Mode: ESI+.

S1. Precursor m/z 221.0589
73.0474:1 91.0579:3 107.0607:2 108.0685:8[C6H8N2+•] 159.0793:1 169.0636:2 170.0714:1 185.0823:22[C10H9N4+ (HCl lost)] 186.0900:67[C10H10N4+•] 221.0589:100[C10H10ClN4+ precursor]
C10H10ClN4+; most likely C10H9ClN4 as [M+H]+. No structure assigned. Estimated probability 0.98. Retention 138 s.
Structure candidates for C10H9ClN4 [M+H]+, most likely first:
4-N-(6-chloropyridazin-3-yl)benzene-1,4-diamine, Nc1ccc(Nc2ccc(Cl)nn2)cc1 29%
4-N-(5-chloropyrimidin-2-yl)benzene-1,4-diamine, Nc1ccc(Nc2ncc(Cl)cn2)cc1 4%
Nc1ccc(Nc2nccc(Cl)n2)cc1 (in silico) 3%
none of these 64%

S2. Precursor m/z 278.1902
58.0659:8[C3H8N+] 84.0810:19[C5H10N+] 84.1187:5 91.0547:64[C7H7+] 103.1320:6 105.0703:50[C8H9+] 106.0101:5 117.0701:60[C9H9+] 129.0699:6[C10H9+] 155.0855:13[C12H11+] 179.0863:7[C14H11+ (C6H13N lost)] 184.1228:5 186.0746:7 191.0852:34[C15H11+ (C5H13N lost)] 205.1001:15 218.1086:14[C17H14+•] 220.8053:6 220.8330:8 220.8670:21 233.1323:78[C18H17+ (C2H7N lost)] 236.2753:6 278.1904:100[C20H24N+ precursor]
Ion formula C20H24N+; adduct and structure open. Class: Dibenzocycloheptenes. Estimated probability 1.00. Retention 272 s.

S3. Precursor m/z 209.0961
91.0544:10[C7H7+] 103.0545:87[C8H7+] 117.9587:5 131.0493:100[C9H7O+ (C6H6 lost)] 181.1003:4 191.0856:6[C15H11+ (H2O lost)] 203.9375:8 209.0961:68[C15H13O+ precursor]
C15H13O+; most likely C15H12O as [M+H]+. No structure assigned. Estimated probability 0.97. Retention 325 s.
Structure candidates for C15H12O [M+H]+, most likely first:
Chalcone, O=C(C=Cc1ccccc1)c1ccccc1 17%
3,3-diphenylprop-1-en-1-one, O=C=CC(c1ccccc1)c1ccccc1 8%
none of these 75%

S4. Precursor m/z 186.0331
54.0345:10[C3H4N+] 68.0501:17[C4H6N+] 80.0501:2 81.0453:47[C4H5N2+] 95.0608:100[C5H7N2+ (CHNO2S lost)] 105.0449:5[C6H5N2+ (H3NO2S lost)] 113.9640:13[C3NO2S+ (C3H8N2 lost)] 122.0715:82[C6H8N3+ (O2S lost)] 124.0871:4 125.0710:21 131.9741:8 137.9819:2 143.9762:2 159.9694:2
Ion formula C6H8N3O2S+; adduct and structure open. Estimated probability 1.00. Retention 99 s.

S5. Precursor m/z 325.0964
79.0548:7[C6H7+] 82.0654:13[C5H8N+] 106.0654:46[C7H8N+] 107.0730:10 110.0603:7[C6H8NO+] 122.0601:80[C7H8NO+] 127.8740:5 145.9519:7 156.0766:100[C6H10N3O2+] 170.0271:62[C7H8NO2S+] 218.0225:10[C6H8N3O4S+] 221.7965:14 221.8231:16 247.9623:6 259.1190:11[C13H15N4O2+ (H2O2S lost)] 289.3291:6 325.0952:40[C13H17N4O4S+ precursor]
C13H17N4O4S+; most likely C13H16N4O4S as [M+H]+. No structure assigned. Class: Benzene and substituted derivatives. Estimated probability 0.99. Retention 237 s.
Structure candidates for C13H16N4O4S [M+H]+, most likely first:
CNc1ccc(S(=O)(=O)Nc2cc(OC)nc(OC)n2)cc1 (in silico) 15%
none of these 85%

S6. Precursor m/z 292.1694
58.0658:57[C3H8N+] 84.0813:100[C5H10N+] 91.0547:42[C7H7+] 100.8970:2 119.0483:3 178.0776:21[C14H10+•] 191.0858:17[C15H11+] 203.0847:12 204.0924:14 217.1025:5 219.0798:7[C16H11O+ (C4H11N lost)] 219.1167:41[C17H15+ (C3H7NO lost)] 228.0932:7 229.1011:82[C18H13+ (C2H9NO lost)] 231.1179:4[C18H15+ (C2H7NO lost)] 232.0875:6 247.1119:27[C18H15O+ (C2H7N lost)] 274.1587:14[C20H20N+ (H2O lost)] 290.1992:3 292.1693:94[C20H22NO+ precursor]
C20H22NO+; most likely C20H21NO as [M+H]+. No structure assigned. Class: Dibenzocycloheptenes. Estimated probability 0.92. Retention 173 s.
Structure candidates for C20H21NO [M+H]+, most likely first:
CN(C)CCC=C1c2ccccc2C2OC2c2ccccc21 24%
CN(C)CCC=C1c2ccccc2CC(=O)c2ccccc21 (in silico) 14%
none of these 62%

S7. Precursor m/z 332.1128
142.0859:4[C7H12NO2+] 148.0751:5[C9H10NO+] 161.1194:5[C11H15N+•] 162.0917:13[C10H12NO+] 170.0807:8[C8H12NO3+] 172.1115:6[C12H14N+] 173.0815:3[C8H13O4+] 173.1189:5 188.1068:3[C12H14NO+] 189.1149:4 192.1012:6[C11H14NO2+] 194.1175:35 199.1012:3 200.1069:12[C13H14NO+] 201.1148:37[C13H15NO+•] 202.0854:3 216.1030:5[C13H14NO2+] 217.1096:10[C13H15NO2+•] 227.0938:3 228.1015:11[C14H14NO2+] 244.0964:11[C14H14NO3+ (C3H4O3 lost)] 245.1041:8[C14H15NO3+•] 255.0888:11[C15H13NO3+•] 272.0914:37[C15H14NO4+ (C2H4O2 lost)] 273.0996:15[C15H15NO4+•] 290.1024:48[C15H16NO5+ (C2H2O lost)] 332.1128:100[C17H18NO6+ precursor]
Best ion formula, uncertain: C17H18NO6+. Estimated probability 0.78. Retention 171 s.

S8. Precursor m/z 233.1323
91.0546:61[C7H7+] 103.0545:1 105.0702:31[C8H9+] 115.0545:1 117.0700:21[C9H9+] 129.0699:4[C10H9+] 141.0698:2 155.0854:12[C12H11+ (C6H6 lost)] 178.0776:6[C14H10+•] 179.0853:2 190.0775:1 191.0854:23[C15H11+ (C3H6 lost)] 192.0934:3 203.0855:6[C16H11+ (C2H6 lost)] 204.0933:9[C16H12+•] 205.1011:17[C16H13+ (C2H4 lost)] 217.1010:1 218.1089:26[C17H14+•] 231.1167:2 233.1323:100[C18H17+ precursor]
Ion formula C18H17+; adduct and structure open. Estimated probability 1.00. Retention 212 s.

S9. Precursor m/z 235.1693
53.9130:5 57.0340:13[C3H5O+] 57.0706:30[C4H9+] 121.1012:8[C9H13+] 179.1063:23[C11H15O2+ (C4H8 lost)] 179.1430:20[C12H19O+ (C3H4O lost)] 235.1695:100[C15H23O2+ precursor]
C15H23O2+; most likely C15H22O2 as [M+H]+. No structure assigned. Estimated probability 0.92. Retention 294 s.

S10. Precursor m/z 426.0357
59.9479:1 68.0501:2 89.9059:1 92.0497:6[C6H6N+] 93.0576:3 108.0446:19[C6H6NO+] 116.0276:5[C3H6N3S+] 140.0166:2 156.0113:100[C6H6NO2S+] 156.0811:7[C11H10N+] 156.1861:1 166.0656:1 183.0912:7 201.8485:1 218.7774:1 218.8138:6 218.8446:2 247.0532:6[C12H11N2O2S+] 263.0479:2 275.0594:3 311.0136:3 329.0258:20[C10H11N5O4S2+•] 361.7349:1 426.0391:2[C15H16N5O4S3+ precursor]
C15H16N5O4S3+; most likely C15H15N5O4S3 as [M+H]+. No structure assigned. Class: Benzene and substituted derivatives. Estimated probability 1.00. Retention 208 s.
Structure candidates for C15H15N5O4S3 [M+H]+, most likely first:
Cc1nnc(NS(=O)(=O)c2ccc(NS(=O)(=O)c3ccc(N)cc3)cc2)s1 (in silico) 22%
none of these 78%

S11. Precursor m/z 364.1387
92.1058:7 95.1318:6 101.1186:5 140.1794:7 164.1064:9[C10H14NO+] 177.1559:7 178.0863:39[C10H12NO2+] 180.1024:14[C10H14NO2+] 188.1068:42[C12H14NO+] 206.1172:11[C12H16NO2+] 212.1064:8[C14H14NO+] 228.0655:77[C13H10NO3+] 228.1009:18 246.0761:43[C13H12NO4+] 256.0966:42[C15H14NO3+] 274.1068:62[C15H16NO4+ (C3H6O3 lost)] 292.1176:6[C15H18NO5+ (C3H4O2 lost)] 300.0864:10[C16H14NO5+ (C2H8O2 lost)] 318.0969:100[C16H16NO6+ (C2H6O lost)] 336.1079:8[C16H18NO7+ (C2H4 lost)] 345.8318:6 346.1290:6[C18H20NO6+ (H2O lost)]
C18H22NO7+; most likely C18H21NO7 as [M+H]+. No structure assigned. Estimated probability 0.92. Retention 106 s.

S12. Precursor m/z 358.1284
210.0912:5[C14H12NO+] 225.9677:3 240.1023:8[C15H14NO2+] 266.0811:77[C16H12NO3+ (C3H8O3 lost)] 284.0909:26 312.0860:84[C17H14NO5+ (C2H6O lost)] 316.7264:3 330.0970:100[C17H16NO6+ (C2H4 lost)]
C19H20NO6+; most likely C19H19NO6 as [M+H]+. No structure assigned. Estimated probability 0.87. Retention 235 s.
Structure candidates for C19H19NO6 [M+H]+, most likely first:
CCOC(=O)c1cn2c(cc1=O)-c1cc3c(cc1CC2)OCC(O)CO3 10%
none of these 90%

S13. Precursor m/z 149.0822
67.0297:100[C3H3N2+ (C4H6N2 lost)] 91.0576:7 107.0606:8[C6H7N2+ (CH2N2 lost)] 108.0557:7[C5H6N3+ (C2H3N lost)] 108.0685:8 122.0712:18[C6H8N3+ (HCN lost)] 149.0833:33[C7H9N4+ precursor]
Ion formula C7H9N4+; adduct and structure open. Estimated probability 1.00. Retention 484 s.

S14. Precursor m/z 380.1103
73.9725:6 219.0367:36 219.0626:12[C10H12NaO4+] 284.0919:11[C16H14NO4+ (C3H5NaO2 lost)] 303.3250:9 312.1230:100[C18H18NO4+ (CHNaO2 lost)] 334.1049:61[C18H17NNaO4+ (CH2O2 lost)] 375.1106:7
Ion formula C19H19NNaO6+; adduct and structure open. This ion alone may not settle the call. Estimated probability 0.93. Retention 236 s.

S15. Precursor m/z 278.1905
58.0658:7[C3H8N+] 84.0815:19[C5H10N+] 91.0547:65[C7H7+] 105.0703:57[C8H9+] 117.0701:49[C9H9+] 129.0694:5[C10H9+] 136.0192:4 155.0851:14[C12H11+] 178.0780:7 179.0854:12[C14H11+ (C6H13N lost)] 180.9753:4 191.0855:29[C15H11+ (C5H13N lost)] 204.0924:5 205.1008:15[C16H13+ (C4H11N lost)] 218.1080:14 220.8427:8 220.8728:16 221.9235:4 233.1326:77[C18H17+ (C2H7N lost)] 278.1906:100[C20H24N+ precursor]
Ion formula C20H24N+; adduct and structure open. Class: Dibenzocycloheptenes. Estimated probability 1.00. Retention 137 s.

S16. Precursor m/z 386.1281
92.0499:5[C6H6N+] 106.0654:9[C7H8N+] 108.0446:10[C6H6NO+] 125.0406:2 125.0591:3 156.0117:15[C6H6NO2S+] 157.0480:5 172.0856:3 202.0974:7[C11H12N3O+] 214.0859:3 215.0926:8[C11H11N4O+] 229.1083:100[C12H13N4O+] 230.1159:44[C12H14N4O+•] 231.1239:44[C12H15N4O+] 231.1479:4 245.1034:6 293.0688:6 305.1279:5 311.0801:6 320.1501:9 386.1277:100[C18H20N5O3S+ precursor]
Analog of Sulfapyrazole (Cc1cc(NS(=O)(=O)c2ccc(N)cc2)n(-c2ccccc2)n1); mass difference +57.0215, +C2H3NO. Formula C18H19N5O3S, [M+H]+. Treat the relationship as a lead only. Retention 291 s.

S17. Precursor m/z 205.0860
57.0705:14[C4H9+] 65.0392:1 81.0702:3 93.0697:1 95.0861:2 107.0854:1 109.1008:2 113.9636:3 121.0287:4[C7H5O2+ (C5H8O lost)] 121.1013:5[C9H13+ (C3O3 lost)] 131.9742:1 135.1169:1 149.0233:100[C8H5O3+ (C4H8 lost)] 149.1319:3 167.0329:2
Ion formula C12H13O3+; adduct and structure open. Class: Benzene and substituted derivatives. Estimated probability 1.00. Retention 351 s.

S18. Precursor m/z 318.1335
163.0990:36[C10H13NO+•] 174.9141:4 190.0894:4 200.1065:10[C13H14NO+] 224.8823:9 228.1024:12[C14H14NO2+ (C3H6O3 lost)] 244.0600:12[C13H10NO4+ (C4H10O lost)] 244.0963:11[C14H14NO3+ (C3H6O2 lost)] 262.0701:6 262.1086:6[C14H16NO4+ (C3H4O lost)] 272.0916:100[C15H14NO4+ (C2H6O lost)] 290.1023:95[C15H16NO5+ (C2H4 lost)] 290.1379:9 318.1334:83[C17H20NO5+ precursor]
C17H20NO5+; most likely C17H19NO5 as [M+H]+. No structure assigned. Estimated probability 0.85. Retention 25 s.

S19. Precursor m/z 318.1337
85.9055:1 115.1405:1 147.9539:1 163.1000:2 172.1120:3 188.1060:2 200.1071:13[C13H14NO+] 204.1020:2 216.1006:2 228.1018:14[C14H14NO2+ (C3H6O3 lost)] 244.0965:5[C14H14NO3+ (C3H6O2 lost)] 272.0916:60[C15H14NO4+ (C2H6O lost)] 290.1021:100[C15H16NO5+ (C2H4 lost)] 303.3330:2 318.1348:2[C17H20NO5+ precursor]
C17H20NO5+; most likely C17H19NO5 as [M+H]+. No structure assigned. Estimated probability 0.86. Retention 229 s.

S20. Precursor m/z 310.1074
65.0747:4 120.9587:4 210.0555:9[C13H8NO2+] 238.0860:77[C15H12NO2+ (C3H4O2 lost)] 242.2303:4 282.0756:36[C16H12NO4+ (C2H4 lost)] 310.1069:100[C18H16NO4+ precursor]
Best ion formula, uncertain: C18H16NO4+. Estimated probability 0.58. Retention 305 s.

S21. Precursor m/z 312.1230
78.0289:1 87.0711:1 126.8278:1 182.0967:1 184.1131:1 188.0278:1 210.0916:3[C14H12NO+] 212.0707:20[C13H10NO2+] 212.1067:2 238.0863:2[C15H12NO2+ (C3H6O2 lost)] 240.1019:33[C15H14NO2+ (C3H4O2 lost)] 256.0632:1 266.0810:14[C16H12NO3+ (C2H6O lost)] 284.0916:49[C16H14NO4+ (C2H4 lost)] 312.1228:100[C18H18NO4+ precursor]
Ion formula C18H18NO4+; adduct and structure open. Estimated probability 1.00. Retention 234 s.

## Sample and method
Mass spectrometer: Q Exactive HF
Run details: run type: pooled QC; method: C18 LC-MS positive mode, Q Exactive HF, DDA
Dataset: Botrytis-Bacillus - Interaction
